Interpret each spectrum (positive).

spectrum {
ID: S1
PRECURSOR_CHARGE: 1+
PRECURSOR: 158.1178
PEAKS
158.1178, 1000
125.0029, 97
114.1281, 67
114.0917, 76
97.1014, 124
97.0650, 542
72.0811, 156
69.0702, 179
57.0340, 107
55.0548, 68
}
The ion is C8H16NO2+. Retention 1.8 min.
Assigned peaks: 55.0548 C4H7+; 57.0340 C3H5O+; 69.0702 C5H9+ (loss of C3H7NO2); 72.0811 C4H10N+ (loss of C4H6O2); 97.0650 C6H9O+ (loss of C2H7NO); 97.1014 C7H13+ (loss of CH3NO2); 114.0917 C6H12NO+ (loss of C2H4O); 114.1281 C7H16N+ (loss of CO2); 158.1178 C8H16NO2+ precursor

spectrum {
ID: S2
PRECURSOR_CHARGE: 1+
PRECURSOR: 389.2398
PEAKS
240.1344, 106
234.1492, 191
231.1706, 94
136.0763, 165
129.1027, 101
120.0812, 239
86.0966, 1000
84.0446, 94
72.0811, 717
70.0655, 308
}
Likely formula C17H32N4O6 ([M+H]+, ion C17H33N4O6+). Retention 1.8 min.
Assigned peaks: 70.0655 C4H8N+; 72.0811 C4H10N+; 84.0446 C4H6NO+; 86.0966 C5H12N+; 120.0812 C8H10N+; 129.1027 C6H13N2O+; 136.0763 C8H10NO+; 231.1706 C11H23N2O3+; 234.1492 C14H20NO2+; 240.1344 C11H18N3O3+

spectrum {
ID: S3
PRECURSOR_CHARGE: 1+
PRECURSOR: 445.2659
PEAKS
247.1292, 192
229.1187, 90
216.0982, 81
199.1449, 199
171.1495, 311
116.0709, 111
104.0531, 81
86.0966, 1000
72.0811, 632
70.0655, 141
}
Likely formula C20H36N4O7 ([M+H]+, ion C20H37N4O7+). Retention 1.8 min.
Assigned peaks: 70.0655 C4H8N+; 72.0811 C4H10N+; 86.0966 C5H12N+; 116.0709 C5H10NO2+; 171.1495 C9H19N2O+; 199.1449 C10H19N2O2+; 216.0982 C8H14N3O4+; 229.1187 C10H17N2O4+; 247.1292 C10H19N2O5+

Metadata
Species: Mus musculus
Acquired on: Q Exactive
Preparation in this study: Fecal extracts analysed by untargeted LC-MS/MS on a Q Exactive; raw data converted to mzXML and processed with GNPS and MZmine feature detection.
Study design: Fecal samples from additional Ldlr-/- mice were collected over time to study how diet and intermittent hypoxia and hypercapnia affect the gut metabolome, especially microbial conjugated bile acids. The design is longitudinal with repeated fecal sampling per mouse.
Material: feces
Title: ApoE hypoxia additional mice for 3D mouse manuscript
Keywords: bile acids, murine
Accession: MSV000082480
